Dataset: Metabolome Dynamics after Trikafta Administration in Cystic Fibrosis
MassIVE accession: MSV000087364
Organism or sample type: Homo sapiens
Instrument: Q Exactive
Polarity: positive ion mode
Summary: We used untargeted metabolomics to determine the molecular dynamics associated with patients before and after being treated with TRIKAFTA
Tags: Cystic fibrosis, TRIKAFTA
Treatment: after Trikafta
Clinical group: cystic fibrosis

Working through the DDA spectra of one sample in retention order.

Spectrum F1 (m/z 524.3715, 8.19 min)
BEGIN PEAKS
m=57.0702 i=33
m=60.0810 i=172 [C3H10N+]
m=71.0730 i=60
m=86.0964 i=527 [C5H12N+]
m=98.9841 i=28
m=104.1070 i=999 [C5H14NO+]
m=124.9999 i=255 [C2H6O4P+]
m=184.0733 i=950 [C5H15NO4P+]
m=506.3602 i=74 [C26H53NO6P+]
m=524.3708 i=432 [precursor]
END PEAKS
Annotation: [M+H]+ of LPC 18:0, C26H54NO7P (rule-based lipid annotation). The spectrum gives chain length, not branching or attachment site.

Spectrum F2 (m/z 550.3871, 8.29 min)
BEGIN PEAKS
m=60.0810 i=184 [C3H10N+]
m=71.0728 i=82
m=86.0964 i=595 [C5H12N+]
m=104.1070 i=999 [C5H14NO+]
m=124.9999 i=311 [C2H6O4P+]
m=162.1142 i=42
m=184.0733 i=866 [C5H15NO4P+]
m=250.9516 i=44
m=532.3739 i=88
m=550.3874 i=379 [precursor]
END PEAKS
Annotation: Lipid: LPC 20:1 (C28H56NO7P, [M+H]+).

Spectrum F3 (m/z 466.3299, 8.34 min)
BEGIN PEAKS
m=55.0545 i=137 [C4H7+]
m=57.0702 i=141 [C4H9+]
m=58.0655 i=98 [C3H8N+]
m=69.0698 i=95 [C5H9+]
m=84.0808 i=318 [C5H10N+]
m=98.9844 i=105 [H4O4P+]
m=294.3153 i=999 [C20H40N+]
m=312.3262 i=465 [C20H42NO+]
m=448.3177 i=423 [C23H47NO5P+]
m=466.3286 i=738 [precursor]
END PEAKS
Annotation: C23H49NO6P+; most likely C23H48NO6P as [M+H]+. No structure assigned. Estimated probability 0.96.

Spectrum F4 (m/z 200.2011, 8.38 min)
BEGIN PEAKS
m=52.9666 i=49
m=71.0491 i=83 [C4H7O+]
m=74.0963 i=95 [C4H12N+]
m=77.1022 i=62
m=81.0700 i=57 [C6H9+]
m=130.1590 i=144 [C8H20N+]
m=144.1379 i=119 [C8H18NO+]
m=200.2010 i=999 [precursor]
END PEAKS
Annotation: C12H26NO+; most likely C12H25NO as [M+H]+. No structure assigned. Estimated probability 0.97.
Chance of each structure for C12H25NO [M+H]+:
- 0.19 N,N-dibutylbutanamide, CCCCN(CCCC)C(=O)CCC
- 0.81 not listed

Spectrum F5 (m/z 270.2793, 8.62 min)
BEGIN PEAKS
m=51.0484 i=23
m=54.9003 i=24
m=57.0702 i=343 [C4H9+]
m=71.0856 i=301 [C5H11+]
m=103.0266 i=28
m=158.1544 i=189 [C9H20NO+]
m=165.1320 i=29
m=270.2791 i=999 [precursor]
END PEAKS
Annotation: C17H36NO+; most likely C17H35NO as [M+H]+. No structure assigned. Estimated probability 0.96.
Chance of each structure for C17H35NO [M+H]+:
- 0.28 N,N-bis(2-ethylhexyl)formamide, CCCCC(CC)CN(C=O)CC(CC)CCCC
- 0.06 N,N-dioctylformamide, CCCCCCCCN(C=O)CCCCCCCC
- 0.04 N-octylnonanamide, CCCCCCCCNC(=O)CCCCCCCC
- 0.62 not listed

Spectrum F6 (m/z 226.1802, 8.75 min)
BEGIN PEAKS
m=67.0544 i=409 [C5H7+]
m=79.0544 i=452 [C6H7+]
m=81.0699 i=999 [C6H9+]
m=93.0700 i=437 [C7H9+]
m=95.0856 i=737 [C7H11+]
m=107.0855 i=375 [C8H11+]
m=121.1014 i=265 [C9H13+]
m=131.0855 i=373 [C10H11+]
m=173.1324 i=683 [C13H17+]
m=226.1803 i=431 [precursor]
END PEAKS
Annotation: Composition C13H24NO2+; not identified further. Estimated probability 1.00.

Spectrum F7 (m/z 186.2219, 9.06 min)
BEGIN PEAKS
m=57.0702 i=109 [C4H9+ (piece *CCCC)]
m=74.0965 i=73 [C4H12N+]
m=86.0965 i=11 [C5H12N+]
m=128.1429 i=13 [C8H18N+ (piece *N(CCCC)CCCC)]
m=130.1592 i=227 [C8H20N+ (piece *N(CCCC)CCCC)]
m=186.2218 i=999 [precursor]
END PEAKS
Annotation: Putatively Tributylamine (C12H27N, [M+H]+): CCCCN(CCCC)CCCC

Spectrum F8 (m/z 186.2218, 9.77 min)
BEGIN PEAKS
m=57.0701 i=185 [C4H9+]
m=74.0964 i=107 [C4H12N+]
m=88.8723 i=24
m=130.1592 i=285 [C8H20N+]
m=156.9265 i=28
m=186.2216 i=999 [precursor]
END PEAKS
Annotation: Composition C12H28N+; not identified further. Estimated probability 1.00.
